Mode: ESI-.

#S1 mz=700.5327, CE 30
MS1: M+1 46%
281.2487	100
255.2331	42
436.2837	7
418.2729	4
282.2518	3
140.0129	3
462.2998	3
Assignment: Likely formula C39H76NO7P ([M-H]-, ion C39H75NO7P-). Likely class: Glycerophospholipids. (p = 0.99). RT = 1277 s.
Assigned peaks: 255.2331 C16H31O2-; 281.2487 C18H33O2-; 418.2729 C21H41NO5P-; 436.2837 C21H43NO6P-

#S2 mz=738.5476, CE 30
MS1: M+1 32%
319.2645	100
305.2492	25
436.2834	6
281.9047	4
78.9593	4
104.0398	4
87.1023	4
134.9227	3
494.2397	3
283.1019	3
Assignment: Likely formula C42H78NO7P ([M-H]-, ion C42H77NO7P-). Likely class: Glycerophospholipids. (p = 0.97). RT = 1278 s.
Assigned peaks: 305.2492 C20H33O2-; 319.2645 C21H35O2-; 436.2834 C21H43NO6P-

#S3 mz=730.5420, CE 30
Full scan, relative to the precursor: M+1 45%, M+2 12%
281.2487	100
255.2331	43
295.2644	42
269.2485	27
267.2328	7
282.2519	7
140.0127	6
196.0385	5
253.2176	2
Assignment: [M-H]- of PE 35:1, C40H78NO8P (rule-based lipid annotation). RT = 1280 s.
Assigned peaks: 140.0127 C2H7NO4P-; 196.0385 C5H11NO5P-; 255.2331 C16H31O2-; 267.2328 C17H31O2-; 269.2485 C17H33O2-; 281.2487 C18H33O2-; 295.2644 C19H35O2-

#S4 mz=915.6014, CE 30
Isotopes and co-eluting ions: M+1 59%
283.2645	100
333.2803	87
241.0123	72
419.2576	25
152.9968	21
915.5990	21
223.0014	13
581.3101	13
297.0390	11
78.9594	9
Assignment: [M-H]- of PI 18:0_22:3, C49H89O13P (rule-based lipid annotation). RT = 1280 s.
Assigned peaks: 78.9594 O3P-; 152.9968 C3H6O5P-; 223.0014 C6H8O7P-; 241.0123 C6H10O8P-; 283.2645 C18H35O2-; 297.0390 C9H14O9P-; 333.2803 C22H37O2-; 581.3101 C27H50O11P-; 915.5990 precursor

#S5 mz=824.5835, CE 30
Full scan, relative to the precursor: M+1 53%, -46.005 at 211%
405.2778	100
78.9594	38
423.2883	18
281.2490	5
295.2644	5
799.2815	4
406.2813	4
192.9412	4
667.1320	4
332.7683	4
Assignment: The ion is C46H83NO9P-. Likely class: Glycerophospholipids. (p = 0.99). RT = 1283 s.
Assigned peaks: 78.9594 O3P-; 281.2490 C18H33O2-; 295.2644 C19H35O2-; 405.2778 C21H42O5P-; 423.2883 C21H44O6P-

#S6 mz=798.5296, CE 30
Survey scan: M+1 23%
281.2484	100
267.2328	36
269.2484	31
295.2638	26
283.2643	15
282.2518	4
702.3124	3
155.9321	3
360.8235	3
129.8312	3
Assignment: Lipid PE 35:1 (C40H78NO8P, [M-H+HCOONa]-); chains and positions are not fixed. Another ion of the same compound would help confirm this. (p = 0.92). RT = 1286 s.
Assigned peaks: 267.2328 C17H31O2-; 269.2484 C17H33O2-; 281.2484 C18H33O2-; 283.2643 C18H35O2-; 295.2638 C19H35O2-

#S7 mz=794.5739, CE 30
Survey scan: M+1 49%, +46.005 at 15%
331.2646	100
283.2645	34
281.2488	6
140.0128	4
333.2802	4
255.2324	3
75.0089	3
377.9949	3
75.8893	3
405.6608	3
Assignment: Fragments are those of a phosphatidylethanolamine. Mass fits PE 18:0_22:4, C45H82NO8P, as [M-H]-. RT = 1286 s.
Assigned peaks: 281.2488 C18H33O2-; 283.2645 C18H35O2-; 331.2646 C22H35O2-

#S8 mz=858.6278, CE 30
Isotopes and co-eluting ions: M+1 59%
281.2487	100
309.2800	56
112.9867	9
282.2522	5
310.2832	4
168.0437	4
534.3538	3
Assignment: Likely formula C46H88NO8P ([M+HCOO]-, ion C47H89NO10P-). Likely class: Glycerophospholipids. (p = 0.95). RT = 1286 s.
Assigned peaks: 281.2487 C18H33O2-; 309.2800 C20H37O2-

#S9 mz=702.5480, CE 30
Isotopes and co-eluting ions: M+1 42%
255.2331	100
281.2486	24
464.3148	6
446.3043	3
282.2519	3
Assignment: Likely formula C39H78NO7P ([M-H]-, ion C39H77NO7P-). Likely class: Glycerophospholipids. (p = 0.99). RT = 1291 s.
Assigned peaks: 255.2331 C16H31O2-; 281.2486 C18H33O2-; 464.3148 C23H47NO6P-

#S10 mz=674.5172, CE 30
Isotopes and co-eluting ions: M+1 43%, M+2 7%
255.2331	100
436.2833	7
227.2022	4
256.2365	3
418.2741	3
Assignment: Likely formula C37H74NO7P ([M-H]-, ion C37H73NO7P-). Likely class: Glycerophospholipids. (p = 0.95). RT = 1292 s.
Assigned peaks: 227.2022 C14H27O2-; 255.2331 C16H31O2-; 436.2833 C21H43NO6P-

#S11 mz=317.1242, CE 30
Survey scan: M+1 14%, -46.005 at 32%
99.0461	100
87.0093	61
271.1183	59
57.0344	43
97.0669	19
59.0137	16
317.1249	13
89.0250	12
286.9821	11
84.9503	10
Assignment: The ion is C14H21O8-. (p = 0.94). RT = 1292 s.
Assigned peaks: 57.0344 C3H5O-; 59.0137 C2H3O2-; 87.0093 C3H3O3-; 89.0250 C3H5O3-; 97.0669 C6H9O-; 99.0461 C5H7O2-; 271.1183 C13H19O6- (loss of CH2O2); 317.1249 precursor

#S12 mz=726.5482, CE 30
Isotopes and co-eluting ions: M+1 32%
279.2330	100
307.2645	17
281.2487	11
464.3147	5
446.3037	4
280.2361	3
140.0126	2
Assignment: Likely formula C41H78NO7P ([M-H]-, ion C41H77NO7P-). Likely class: Glycerophospholipids. (p = 0.97). RT = 1303 s.
Assigned peaks: 279.2330 C18H31O2-; 281.2487 C18H33O2-; 307.2645 C20H35O2-; 464.3147 C23H47NO6P-

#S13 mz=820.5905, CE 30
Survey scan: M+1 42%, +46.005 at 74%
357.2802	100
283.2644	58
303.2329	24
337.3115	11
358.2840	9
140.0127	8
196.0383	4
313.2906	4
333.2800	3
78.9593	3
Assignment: PE 18:0_24:5, C47H84NO8P, [M-H]-; phosphatidylethanolamine by its class-specific fragments. Chain lengths come from the fragments; sn-positions and double-bond positions are open. RT = 1305 s.
Assigned peaks: 140.0127 C2H7NO4P-; 196.0383 C5H11NO5P-; 283.2644 C18H35O2-; 303.2329 C20H31O2-; 337.3115 C22H41O2-; 357.2802 C24H37O2-

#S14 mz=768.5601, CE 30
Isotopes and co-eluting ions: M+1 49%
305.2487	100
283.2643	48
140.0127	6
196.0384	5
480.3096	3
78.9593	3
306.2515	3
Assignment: Likely formula C43H80NO8P ([M-H]-, ion C43H79NO8P-). Likely class: Glycerophospholipids. (p = 1.00). RT = 1305 s.
Assigned peaks: 140.0127 C2H7NO4P-; 196.0384 C5H11NO5P-; 283.2643 C18H35O2-; 305.2487 C20H33O2-

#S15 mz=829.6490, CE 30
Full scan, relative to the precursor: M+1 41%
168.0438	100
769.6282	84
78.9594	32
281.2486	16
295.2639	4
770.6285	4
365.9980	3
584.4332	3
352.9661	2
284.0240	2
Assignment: Lipid SM 40:2;O2 (C45H89N2O6P, [M+HCOO]-); chains and positions are not fixed. (p = 0.95). RT = 1306 s.
Assigned peaks: 78.9594 O3P-; 168.0438 C4H11NO4P-; 281.2486 C18H33O2-

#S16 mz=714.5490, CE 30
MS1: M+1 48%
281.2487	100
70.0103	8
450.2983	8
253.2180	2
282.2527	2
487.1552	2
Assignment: Likely formula C40H78NO7P ([M-H]-, ion C40H77NO7P-). (p = 0.94). RT = 1309 s.
Assigned peaks: 281.2487 C18H33O2-; 450.2983 C22H45NO6P-

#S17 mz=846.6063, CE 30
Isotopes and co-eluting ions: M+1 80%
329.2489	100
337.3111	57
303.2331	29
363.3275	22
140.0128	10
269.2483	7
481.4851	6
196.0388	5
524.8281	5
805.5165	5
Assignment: [M-H]- of PE 44:6, C49H86NO8P (rule-based lipid annotation). Only the total of carbons and double bonds is known. RT = 1314 s.
Assigned peaks: 140.0128 C2H7NO4P-; 196.0388 C5H11NO5P-; 269.2483 C17H33O2-; 303.2331 C20H31O2-; 329.2489 C22H33O2-; 337.3111 C22H41O2-; 363.3275 C24H43O2-

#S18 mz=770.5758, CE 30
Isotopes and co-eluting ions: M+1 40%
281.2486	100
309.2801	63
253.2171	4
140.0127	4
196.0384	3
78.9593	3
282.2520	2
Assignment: Likely formula C43H82NO8P ([M-H]-, ion C43H81NO8P-). Likely class: Glycerophospholipids. (p = 0.99). RT = 1314 s.
Assigned peaks: 253.2171 C16H29O2-; 281.2486 C18H33O2-; 309.2801 C20H37O2-

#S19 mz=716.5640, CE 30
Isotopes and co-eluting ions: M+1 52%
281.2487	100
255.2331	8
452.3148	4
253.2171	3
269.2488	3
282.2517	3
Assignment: Likely formula C40H80NO7P ([M-H]-, ion C40H79NO7P-). Likely class: Glycerophospholipids. (p = 0.97). RT = 1323 s.
Assigned peaks: 255.2331 C16H31O2-; 281.2487 C18H33O2-

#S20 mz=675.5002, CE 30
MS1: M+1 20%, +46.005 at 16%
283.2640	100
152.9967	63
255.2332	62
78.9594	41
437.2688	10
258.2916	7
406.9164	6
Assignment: Head-group and chain ions give phosphatidic acid: PA 16:0_18:0, C37H73O8P, [M-H]-. Branching and the place of the chain on the backbone are not determined. RT = 1323 s.
Assigned peaks: 78.9594 O3P-; 152.9967 C3H6O5P-; 255.2332 C16H31O2-; 283.2640 C18H35O2-; 437.2688 C21H42O7P-

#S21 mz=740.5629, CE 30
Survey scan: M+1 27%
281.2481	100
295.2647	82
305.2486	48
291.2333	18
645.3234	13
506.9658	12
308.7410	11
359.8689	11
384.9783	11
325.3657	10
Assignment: Likely formula C42H80NO7P ([M-H]-, ion C42H79NO7P-). Likely class: Glycerophospholipids. (p = 0.92). RT = 1323 s.
Assigned peaks: 281.2481 C18H33O2-; 291.2333 C19H31O2-; 295.2647 C19H35O2-; 305.2486 C20H33O2-

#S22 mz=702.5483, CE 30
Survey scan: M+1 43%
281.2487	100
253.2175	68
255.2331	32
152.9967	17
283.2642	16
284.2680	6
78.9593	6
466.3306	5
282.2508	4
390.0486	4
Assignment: Likely formula C39H78NO7P ([M-H]-, ion C39H77NO7P-). Likely class: Glycerophospholipids. (p = 0.96). RT = 1326 s.
Assigned peaks: 78.9593 O3P-; 152.9967 C3H6O5P-; 253.2175 C16H29O2-; 255.2331 C16H31O2-; 281.2487 C18H33O2-; 283.2642 C18H35O2-; 466.3306 C23H49NO6P-

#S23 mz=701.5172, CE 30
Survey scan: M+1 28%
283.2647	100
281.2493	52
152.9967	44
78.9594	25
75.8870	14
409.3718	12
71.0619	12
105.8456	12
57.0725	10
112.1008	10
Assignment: Likely formula C39H75O8P ([M-H]-, ion C39H74O8P-). Likely class: Glycerophospholipids. (p = 0.95). RT = 1337 s.
Assigned peaks: 78.9594 O3P-; 152.9967 C3H6O5P-; 281.2493 C18H33O2-; 283.2647 C18H35O2-

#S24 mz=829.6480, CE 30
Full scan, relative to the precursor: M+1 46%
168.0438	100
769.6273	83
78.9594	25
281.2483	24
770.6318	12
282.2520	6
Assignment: Lipid: SM 40:2;O2 (C45H89N2O6P, [M+HCOO]-). Only the total of carbons and double bonds is known. RT = 1339 s.
Assigned peaks: 78.9594 O3P-; 168.0438 C4H11NO4P-; 281.2483 C18H33O2-

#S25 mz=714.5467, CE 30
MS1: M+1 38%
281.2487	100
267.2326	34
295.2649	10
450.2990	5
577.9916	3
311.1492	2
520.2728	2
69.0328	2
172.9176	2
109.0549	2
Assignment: Likely formula C40H78NO7P ([M-H]-, ion C40H77NO7P-). Likely class: Glycerophospholipids. (p = 0.98). RT = 1342 s.
Assigned peaks: 267.2326 C17H31O2-; 281.2487 C18H33O2-; 295.2649 C19H35O2-; 450.2990 C22H45NO6P-

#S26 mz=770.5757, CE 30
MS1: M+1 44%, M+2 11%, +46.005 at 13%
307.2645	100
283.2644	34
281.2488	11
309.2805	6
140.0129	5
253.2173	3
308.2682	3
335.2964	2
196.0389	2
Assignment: Likely formula C43H82NO8P ([M-H]-, ion C43H81NO8P-). Likely class: Glycerophospholipids. (p = 1.00). RT = 1347 s.
Assigned peaks: 140.0129 C2H7NO4P-; 281.2488 C18H33O2-; 283.2644 C18H35O2-; 307.2645 C20H35O2-; 309.2805 C20H37O2-

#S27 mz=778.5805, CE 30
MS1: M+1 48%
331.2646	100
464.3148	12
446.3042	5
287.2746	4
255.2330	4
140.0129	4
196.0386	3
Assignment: Lipid PE O-40:5 (C45H82NO7P, [M-H]-); chains and positions are not fixed. (p = 0.98). RT = 1351 s.
Assigned peaks: 255.2330 C16H31O2-; 287.2746 C21H35-; 331.2646 C22H35O2-; 446.3042 C23H45NO5P-; 464.3148 C23H47NO6P-

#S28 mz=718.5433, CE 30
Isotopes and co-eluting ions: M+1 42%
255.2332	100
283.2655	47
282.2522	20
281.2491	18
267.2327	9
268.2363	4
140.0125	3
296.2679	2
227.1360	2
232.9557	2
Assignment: Lipid: PE 16:0_18:0 (C39H78NO8P, [M-H]-). RT = 1357 s.
Assigned peaks: 255.2332 C16H31O2-; 267.2327 C17H31O2-; 281.2491 C18H33O2-; 283.2655 C18H35O2-

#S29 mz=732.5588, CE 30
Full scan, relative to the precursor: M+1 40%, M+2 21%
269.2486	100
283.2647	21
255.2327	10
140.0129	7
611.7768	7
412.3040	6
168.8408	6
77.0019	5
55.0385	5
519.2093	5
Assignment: Fragments are those of a phosphatidylethanolamine. Mass fits PE 17:0_18:0, C40H80NO8P, as [M-H]-. RT = 1373 s.
Assigned peaks: 255.2327 C16H31O2-; 269.2486 C17H33O2-; 283.2647 C18H35O2-

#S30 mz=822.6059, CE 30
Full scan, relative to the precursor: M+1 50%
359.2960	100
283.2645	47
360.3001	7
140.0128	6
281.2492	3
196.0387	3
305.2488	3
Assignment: Lipid: PE 18:0_24:4 (C47H86NO8P, [M-H]-). Chain lengths come from the fragments; sn-positions and double-bond positions are open. RT = 1376 s.
Assigned peaks: 140.0128 C2H7NO4P-; 283.2645 C18H35O2-; 359.2960 C24H39O2-

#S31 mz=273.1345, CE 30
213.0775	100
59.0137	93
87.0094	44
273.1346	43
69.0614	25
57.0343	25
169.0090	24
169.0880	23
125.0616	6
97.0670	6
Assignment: The ion is C13H21O6-. (p = 1.00). RT = 1386 s.
Assigned peaks: 57.0343 C3H5O-; 59.0137 C2H3O2-; 87.0094 C3H3O3-; 125.0616 C7H9O2-; 169.0880 C9H13O3-; 213.0775 C10H13O5- (loss of C3H8O); 273.1346 precursor

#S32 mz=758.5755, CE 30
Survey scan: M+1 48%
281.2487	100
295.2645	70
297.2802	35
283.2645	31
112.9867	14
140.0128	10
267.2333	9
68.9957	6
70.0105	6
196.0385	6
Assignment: Likely formula C42H82NO8P ([M-H]-, ion C42H81NO8P-). Likely class: Glycerophospholipids. (p = 0.96). RT = 1392 s.
Assigned peaks: 140.0128 C2H7NO4P-; 196.0385 C5H11NO5P-; 267.2333 C17H31O2-; 281.2487 C18H33O2-; 283.2645 C18H35O2-; 295.2645 C19H35O2-; 297.2802 C19H37O2-

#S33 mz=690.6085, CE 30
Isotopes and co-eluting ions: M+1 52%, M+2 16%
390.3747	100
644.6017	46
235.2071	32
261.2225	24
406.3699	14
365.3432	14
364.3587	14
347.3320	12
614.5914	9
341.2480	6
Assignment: The ion is C43H80NO5-. (p = 1.00). RT = 1392 s.
Assigned peaks: 235.2071 C16H27O-; 261.2225 C18H29O-; 341.2480 C23H33O2-; 347.3320 C24H43O-; 364.3587 C24H46NO-; 365.3432 C24H45O2-; 390.3747 C26H48NO-; 406.3699 C26H48NO2-; 644.6017 C42H78NO3- (loss of CH2O2)

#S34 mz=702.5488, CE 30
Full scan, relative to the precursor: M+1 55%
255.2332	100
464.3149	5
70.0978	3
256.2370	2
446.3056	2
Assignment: Likely formula C39H78NO7P ([M-H]-, ion C39H77NO7P-). Likely class: Glycerophospholipids. (p = 0.98). RT = 1399 s.
Assigned peaks: 255.2332 C16H31O2-; 464.3149 C23H47NO6P-

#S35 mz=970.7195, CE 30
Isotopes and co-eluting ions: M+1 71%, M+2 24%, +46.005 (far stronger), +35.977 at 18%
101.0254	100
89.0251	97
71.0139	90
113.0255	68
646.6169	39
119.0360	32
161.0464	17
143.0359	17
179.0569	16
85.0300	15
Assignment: Likely formula C54H101NO13 ([M-H]-, ion C54H100NO13-). Likely class: Sphingolipids. (p = 0.93). RT = 1409 s.
Assigned peaks: 71.0139 C3H3O2-; 85.0300 C4H5O2-; 89.0251 C3H5O3-; 101.0254 C4H5O3-; 119.0360 C4H7O4-; 143.0359 C6H7O4-; 161.0464 C6H9O5-; 179.0569 C6H11O6-; 646.6169 C42H80NO3-

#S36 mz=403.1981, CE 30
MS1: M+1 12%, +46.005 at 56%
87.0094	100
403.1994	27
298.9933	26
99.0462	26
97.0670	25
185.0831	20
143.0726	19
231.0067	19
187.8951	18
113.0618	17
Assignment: No annotation. RT = 1409 s

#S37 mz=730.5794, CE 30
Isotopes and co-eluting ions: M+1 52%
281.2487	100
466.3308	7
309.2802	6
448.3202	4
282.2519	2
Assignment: Likely formula C41H82NO7P ([M-H]-, ion C41H81NO7P-). Likely class: Glycerophospholipids. (p = 0.99). RT = 1412 s.
Assigned peaks: 281.2487 C18H33O2-; 309.2802 C20H37O2-; 466.3308 C23H49NO6P-

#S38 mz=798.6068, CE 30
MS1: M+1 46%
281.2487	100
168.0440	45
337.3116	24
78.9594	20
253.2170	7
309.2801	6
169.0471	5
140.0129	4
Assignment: Likely formula C45H86NO8P ([M-H]-, ion C45H85NO8P-). Likely class: Glycerophospholipids. (p = 0.96). RT = 1412 s.
Assigned peaks: 78.9594 O3P-; 168.0440 C4H11NO4P-; 253.2170 C16H29O2-; 281.2487 C18H33O2-; 309.2801 C20H37O2-; 337.3116 C22H41O2-

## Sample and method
Species: Homo sapiens
Acquired on: Thermo Q Exactive Orbitrap
Run details: extract: methanol/MTBE/water lipid extraction (upper MTBE phase); material: pancreatic cancer cells; strain: MiaPaCa-2; chromatography: Reversed phase; Cadenza CD-C18 HPLC column (3.0 μm) 2.0 mm i.d. x 150 mm length (Imtakt, CD025)
Title: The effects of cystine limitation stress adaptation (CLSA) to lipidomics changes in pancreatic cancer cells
